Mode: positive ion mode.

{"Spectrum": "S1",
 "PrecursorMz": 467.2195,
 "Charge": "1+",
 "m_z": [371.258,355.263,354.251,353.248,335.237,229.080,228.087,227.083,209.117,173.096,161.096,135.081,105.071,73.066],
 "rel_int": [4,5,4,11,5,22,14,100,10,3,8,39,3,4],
 "ann": ["","C24H35O2+","","C24H33O2+","C24H31O+","","","C12H16ClO2+","C12H17O3+","","C11H13O+","C9H11O+","",""]}
Annotation: C25H36ClO6+; most likely C25H35ClO6 as [M+H]+. No structure assigned. Class: Benzene and substituted derivatives. (p = 0.96). Retention time: 621 s.
Structure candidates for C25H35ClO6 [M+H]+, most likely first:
  CC(C)(c1ccc(OCC(O)CCl)cc1)c1ccc(OCC(O)COCCCCO)cc1, p=0.16
  CCOCCOCC(O)COc1ccc(C(C)(C)c2ccc(OCC(O)CCl)cc2)cc1 (in silico), p=0.03
  COCC(C)OCC(O)COc1ccc(C(C)(C)c2ccc(OCC(O)CCl)cc2)cc1 (in silico), p=0.03
  none of these, p=0.78

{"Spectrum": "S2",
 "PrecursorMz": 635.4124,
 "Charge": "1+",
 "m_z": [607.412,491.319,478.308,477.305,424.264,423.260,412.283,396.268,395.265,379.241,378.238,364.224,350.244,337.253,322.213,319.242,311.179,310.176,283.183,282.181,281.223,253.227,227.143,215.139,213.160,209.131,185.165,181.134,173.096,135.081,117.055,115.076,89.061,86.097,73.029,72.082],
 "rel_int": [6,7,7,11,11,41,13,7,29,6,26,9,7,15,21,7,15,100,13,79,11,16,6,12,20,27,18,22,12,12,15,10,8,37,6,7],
 "ann": ["","C21H43N6O7+","C29H40N3O3+","C20H41N6O7+","","C21H35N4O5+","","","C20H35N4O4+","","","C19H30N3O4+","C19H32N3O3+","C24H33O+","C17H28N3O3+","C24H31+","","C15H24N3O4+","","C14H24N3O3+","C16H29N2O2+","","C16H19O+","C10H19N2O3+","C11H21N2O2+","","C10H21N2O+","C10H17N2O+","C12H13O+","C9H11O+","C5H9O3+","C6H11O2+","","C5H12N+","C3H5O2+","C4H10N+"]}
Annotation: C32H55N6O7+; most likely C32H54N6O7 as [M+H]+. No structure assigned. Class: Carboxylic acids and derivatives. (p = 0.91). Retention time: 623 s.

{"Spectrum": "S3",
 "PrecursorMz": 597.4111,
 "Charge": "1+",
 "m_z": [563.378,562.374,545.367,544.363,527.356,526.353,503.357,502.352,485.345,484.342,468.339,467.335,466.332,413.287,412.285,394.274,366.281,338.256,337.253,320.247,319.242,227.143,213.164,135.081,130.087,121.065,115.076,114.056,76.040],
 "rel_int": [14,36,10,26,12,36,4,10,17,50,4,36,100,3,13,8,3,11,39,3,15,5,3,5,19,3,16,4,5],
 "ann": ["","C32H52NO7+","","C32H50NO6+","","C32H48NO5+","","","","C30H46NO4+","","","C30H44NO3+","","C23H40O6+•","","","","","","C24H31+","C16H19O+","","C9H11O+","C6H12NO2+","","C6H11O2+","","C2H6NO2+"]}
Annotation: C32H57N2O8+; most likely C32H53NO8 as [M+NH4]+. No structure assigned. Class: Steroids and steroid derivatives. (p = 0.94). Retention time: 624 s.

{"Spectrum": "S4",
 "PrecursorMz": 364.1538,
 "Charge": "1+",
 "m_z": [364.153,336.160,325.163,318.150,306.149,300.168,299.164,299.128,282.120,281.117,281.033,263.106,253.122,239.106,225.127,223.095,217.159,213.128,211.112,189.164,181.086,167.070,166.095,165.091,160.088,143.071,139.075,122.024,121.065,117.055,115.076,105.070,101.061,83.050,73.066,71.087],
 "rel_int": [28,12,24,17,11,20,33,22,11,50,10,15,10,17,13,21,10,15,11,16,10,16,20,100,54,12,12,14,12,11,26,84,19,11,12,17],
 "ann": ["C22H22NO4+ precursor","C21H22NO3+","","C21H20NO2+","C20H20NO2+","","","C18H19O4+","","C18H17O3+","","C18H15O2+","C17H17O2+","C16H15O2+","C16H17O+","","","C15H17O+","C15H15O+","","C10H13O3+","C9H11O3+","","C10H13O2+","C11H12O+•","C7H11O3+","C8H11O2+","C6H4NO2+","C8H9O+","C5H9O3+","C6H11O2+","C8H9+","C5H9O2+","C5H7O+","C4H9O+","C5H11+"]}
Annotation: Best ion formula, uncertain: C22H22NO4+. (p = 0.65). Retention time: 626 s.

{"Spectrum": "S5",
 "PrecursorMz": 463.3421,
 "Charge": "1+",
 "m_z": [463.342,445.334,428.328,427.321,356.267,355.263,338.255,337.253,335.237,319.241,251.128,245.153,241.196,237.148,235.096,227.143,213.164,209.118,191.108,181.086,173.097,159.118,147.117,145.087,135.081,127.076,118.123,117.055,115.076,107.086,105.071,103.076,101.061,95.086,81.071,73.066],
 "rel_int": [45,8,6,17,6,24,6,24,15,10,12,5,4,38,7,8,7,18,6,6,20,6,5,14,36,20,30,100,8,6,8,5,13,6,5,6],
 "ann": ["C28H47O5+ precursor","C28H45O4+","","C28H43O3+","","","","","","","C14H19O4+","C16H21O2+","C18H25+","C14H21O3+","C13H15O4+","C16H19O+","C16H21+","C12H17O3+","C12H15O2+","C10H13O3+","C12H13O+","C12H15+","C11H15+","C7H13O3+","C9H11O+","C7H11O2+","","C5H9O3+","C6H11O2+","C8H11+","C8H9+","C5H11O2+","C5H9O2+","C7H11+","C6H9+","C4H9O+"]}
Annotation: Ion formula C28H47O5+; adduct and structure open. Class: Steroids and steroid derivatives. (p = 0.90). Retention time: 627 s.
Structure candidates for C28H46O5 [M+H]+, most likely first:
  Hippuristanol, CC1CC2(OC3CC4C5CCC6CC(O)CCC6(C)C5C(O)CC4(C)C3C2(C)O)OC1(C)C, p=0.10
  none of these, p=0.90

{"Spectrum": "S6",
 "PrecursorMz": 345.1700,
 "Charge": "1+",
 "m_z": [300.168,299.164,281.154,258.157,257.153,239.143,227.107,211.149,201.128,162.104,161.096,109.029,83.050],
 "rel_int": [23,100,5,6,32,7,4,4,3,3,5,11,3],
 "ann": ["","C19H23O3+","C19H21O2+","","C17H21O2+","C17H19O+","C15H15O2+","","","","C11H13O+","C6H5O2+",""]}
Annotation: Ion formula C20H25O5+; adduct and structure open. (p = 1.00). Retention time: 629 s.

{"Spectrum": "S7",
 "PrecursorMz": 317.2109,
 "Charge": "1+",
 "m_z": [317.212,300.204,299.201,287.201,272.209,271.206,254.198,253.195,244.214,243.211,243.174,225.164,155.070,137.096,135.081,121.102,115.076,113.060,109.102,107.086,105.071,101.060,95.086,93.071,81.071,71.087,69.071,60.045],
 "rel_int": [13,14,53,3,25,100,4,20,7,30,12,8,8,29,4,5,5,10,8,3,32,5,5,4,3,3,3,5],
 "ann": ["C20H29O3+ precursor","","C20H27O2+","","","C19H27O+","","C19H25+","","C18H27+","C17H23O+","C17H21+","C8H11O3+","C9H13O+","","C9H13+","C6H11O2+","C6H9O2+","C8H13+","","C8H9+","C5H9O2+","C7H11+","C7H9+","","","",""]}
Annotation: Ion formula C20H29O3+; adduct and structure open. (p = 0.99). Retention time: 629 s.

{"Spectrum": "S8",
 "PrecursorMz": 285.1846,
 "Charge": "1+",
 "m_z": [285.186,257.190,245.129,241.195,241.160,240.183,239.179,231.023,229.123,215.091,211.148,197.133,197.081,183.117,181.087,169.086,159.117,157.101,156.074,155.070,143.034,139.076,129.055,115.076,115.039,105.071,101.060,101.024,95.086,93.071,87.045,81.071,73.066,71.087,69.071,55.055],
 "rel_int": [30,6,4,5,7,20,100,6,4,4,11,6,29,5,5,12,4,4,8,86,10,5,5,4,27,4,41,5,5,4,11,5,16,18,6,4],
 "ann": ["C19H25O2+ precursor","C18H25O+","","C18H25+","C17H21O+","","C18H23+","","C15H17O2+","","C16H19+","C15H17+","","C14H15+","","","C12H15+","C12H13+","","","","C8H11O2+","","","","C8H9+","C5H9O2+","","C7H11+","","C4H7O2+","C6H9+","C4H9O+","C5H11+","C5H9+",""]}
Annotation: Ion formula C19H25O2+; adduct and structure open. (p = 0.99). Retention time: 629 s.

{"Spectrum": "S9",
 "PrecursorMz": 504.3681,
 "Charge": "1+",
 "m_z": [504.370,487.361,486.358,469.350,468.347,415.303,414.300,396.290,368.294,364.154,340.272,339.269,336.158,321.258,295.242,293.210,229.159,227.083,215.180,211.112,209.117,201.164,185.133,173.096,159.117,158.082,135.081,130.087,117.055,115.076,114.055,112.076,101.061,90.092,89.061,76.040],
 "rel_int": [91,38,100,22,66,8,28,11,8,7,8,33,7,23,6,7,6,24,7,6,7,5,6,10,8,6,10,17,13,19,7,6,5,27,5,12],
 "ann": ["C30H50NO5+ precursor","","C30H48NO4+","","C30H46NO3+","","C26H40NO3+","","","","","C24H35O+","","","C22H31+","","C16H21O+","","C16H23+","C15H15O+","C12H17O3+","C15H21+","C14H17+","C12H13O+","C12H15+","C7H12NO3+","C9H11O+","C6H12NO2+","C5H9O3+","C6H11O2+","C5H8NO2+","C6H10NO+","C5H9O2+","C4H12NO+","","C2H6NO2+"]}
Annotation: Ion formula C30H50NO5+; adduct and structure open. Class: Steroids and steroid derivatives. (p = 1.00). Retention time: 634 s.

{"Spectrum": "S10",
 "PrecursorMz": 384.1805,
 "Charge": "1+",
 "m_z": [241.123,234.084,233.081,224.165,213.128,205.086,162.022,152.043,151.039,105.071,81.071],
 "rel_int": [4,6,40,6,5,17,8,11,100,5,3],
 "ann": ["","","C13H13O4+","","C15H17O+","C12H13O3+","","","C8H7O3+","C8H9+",""]}
Annotation: Ion formula C22H26NO5+; adduct and structure open. May be an in-source fragment. (p = 0.91). Retention time: 634 s.

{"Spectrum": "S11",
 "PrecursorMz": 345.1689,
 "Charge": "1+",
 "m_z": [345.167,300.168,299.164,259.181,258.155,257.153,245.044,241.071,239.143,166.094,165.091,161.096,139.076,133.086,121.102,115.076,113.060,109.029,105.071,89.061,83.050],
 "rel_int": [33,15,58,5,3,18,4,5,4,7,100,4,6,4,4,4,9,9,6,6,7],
 "ann": ["C20H25O5+ precursor","","C19H23O3+","","","C17H21O2+","","","C17H19O+","","C10H13O2+","","C8H11O2+","","","","C6H9O2+","C6H5O2+","C8H9+","","C5H7O+"]}
Annotation: Ion formula C20H25O5+; adduct and structure open. (p = 1.00). Retention time: 639 s.

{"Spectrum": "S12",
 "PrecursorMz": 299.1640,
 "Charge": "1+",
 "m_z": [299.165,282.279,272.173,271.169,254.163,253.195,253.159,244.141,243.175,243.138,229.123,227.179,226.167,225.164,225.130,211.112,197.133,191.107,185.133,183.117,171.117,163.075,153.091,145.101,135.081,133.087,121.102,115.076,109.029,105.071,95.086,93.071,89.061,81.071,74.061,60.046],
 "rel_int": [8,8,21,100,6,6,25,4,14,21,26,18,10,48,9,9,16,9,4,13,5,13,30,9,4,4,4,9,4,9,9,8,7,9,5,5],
 "ann": ["C19H23O3+ precursor","","","C18H23O2+","","","C18H21O+","","C17H23O+","C16H19O2+","C15H17O2+","C17H23+","","C17H21+","","C15H15O+","C15H17+","C12H15O2+","C14H17+","C14H15+","C13H15+","C10H11O2+","C9H13O2+","C11H13+","C9H11O+","","C9H13+","C6H11O2+","C6H5O2+","C8H9+","C7H11+","C7H9+","","C6H9+","",""]}
Annotation: Ion formula C19H23O3+; adduct and structure open. (p = 1.00). Retention time: 640 s.

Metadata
Species: Fusarium fujikuroi
Acquired on: Q Exactive
Run details: treatment: conditioned medium of R. solanacearum GMI1000 (ralsolamycin producer); medium: low-nitrogen ICI medium (6 mM NH4NO3); material: culture extract
Data set: Fusarium
